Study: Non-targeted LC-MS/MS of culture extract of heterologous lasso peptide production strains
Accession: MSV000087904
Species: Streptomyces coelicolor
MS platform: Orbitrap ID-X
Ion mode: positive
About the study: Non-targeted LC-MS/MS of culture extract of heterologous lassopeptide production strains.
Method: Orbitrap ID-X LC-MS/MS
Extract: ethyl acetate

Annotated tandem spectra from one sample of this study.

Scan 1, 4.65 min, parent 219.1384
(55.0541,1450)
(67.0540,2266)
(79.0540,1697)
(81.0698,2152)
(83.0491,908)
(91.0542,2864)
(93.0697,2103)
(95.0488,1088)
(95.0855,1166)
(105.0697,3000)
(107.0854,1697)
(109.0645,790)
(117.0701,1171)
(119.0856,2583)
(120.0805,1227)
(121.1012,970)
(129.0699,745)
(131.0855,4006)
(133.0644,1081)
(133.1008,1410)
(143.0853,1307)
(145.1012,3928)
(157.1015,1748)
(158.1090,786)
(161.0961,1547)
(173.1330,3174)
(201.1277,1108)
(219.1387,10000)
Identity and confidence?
Level 4: C14H19O2+.
Assigned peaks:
- 219.1387: precursor
- 201.1277: C14H17O+
- 173.1330: C13H17+
- 161.0961: C11H13O+
- 158.1090: C12H14+•
- 157.1015: C12H13+
- 145.1012: C11H13+
- 143.0853: C11H11+
- 133.1008: C10H13+
- 133.0644: C9H9O+
- 131.0855: C10H11+
- 129.0699: C10H9+
- 121.1012: C9H13+
- 119.0856: C9H11+
- 117.0701: C9H9+
- 109.0645: C7H9O+
- 107.0854: C8H11+
- 105.0697: C8H9+
- 95.0855: C7H11+
- 95.0488: C6H7O+
- 93.0697: C7H9+
- 91.0542: C7H7+
- 83.0491: C5H7O+
- 81.0698: C6H9+
- 79.0540: C6H7+
- 67.0540: C5H7+
- 55.0541: C4H7+

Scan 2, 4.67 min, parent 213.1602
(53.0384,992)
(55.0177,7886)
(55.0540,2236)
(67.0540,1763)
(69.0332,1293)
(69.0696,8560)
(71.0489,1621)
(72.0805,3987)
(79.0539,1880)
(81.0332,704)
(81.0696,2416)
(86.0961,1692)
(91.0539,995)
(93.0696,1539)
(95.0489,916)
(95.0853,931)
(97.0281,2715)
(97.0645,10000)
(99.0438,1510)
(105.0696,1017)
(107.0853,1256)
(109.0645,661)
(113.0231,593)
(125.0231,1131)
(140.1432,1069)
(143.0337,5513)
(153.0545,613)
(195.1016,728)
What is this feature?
Likely formula C11H20N2O2 ([M+H]+, ion C11H21N2O2+). Class: Carboxylic acids and derivatives.
Assigned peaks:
- 140.1432: C9H18N+
- 109.0645: C7H9O+
- 107.0853: C8H11+
- 105.0696: C8H9+
- 99.0438: C5H7O2+
- 97.0645: C6H9O+
- 97.0281: C5H5O2+
- 95.0853: C7H11+
- 95.0489: C6H7O+
- 93.0696: C7H9+
- 91.0539: C7H7+
- 86.0961: C5H12N+
- 81.0696: C6H9+
- 81.0332: C5H5O+
- 79.0539: C6H7+
- 72.0805: C4H10N+
- 71.0489: C4H7O+
- 69.0696: C5H9+
- 69.0332: C4H5O+
- 67.0540: C5H7+
- 55.0540: C4H7+
- 55.0177: C3H3O+
- 53.0384: C4H5+

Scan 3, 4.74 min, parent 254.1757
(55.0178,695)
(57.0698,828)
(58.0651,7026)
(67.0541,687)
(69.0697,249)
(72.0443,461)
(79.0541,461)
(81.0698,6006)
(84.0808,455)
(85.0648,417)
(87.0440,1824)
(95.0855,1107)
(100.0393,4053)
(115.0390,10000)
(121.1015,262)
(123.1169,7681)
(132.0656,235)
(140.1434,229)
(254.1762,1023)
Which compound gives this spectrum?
The ion is C14H24NO3+.
Assigned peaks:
- 254.1762: precursor
- 123.1169: C9H15+
- 115.0390: C5H7O3+
- 100.0393: C4H6NO2+
- 95.0855: C7H11+
- 87.0440: C4H7O2+
- 85.0648: C5H9O+
- 84.0808: C5H10N+
- 81.0698: C6H9+
- 79.0541: C6H7+
- 72.0443: C3H6NO+
- 67.0541: C5H7+
- 58.0651: C3H8N+
- 57.0698: C4H9+
- 55.0178: C3H3O+
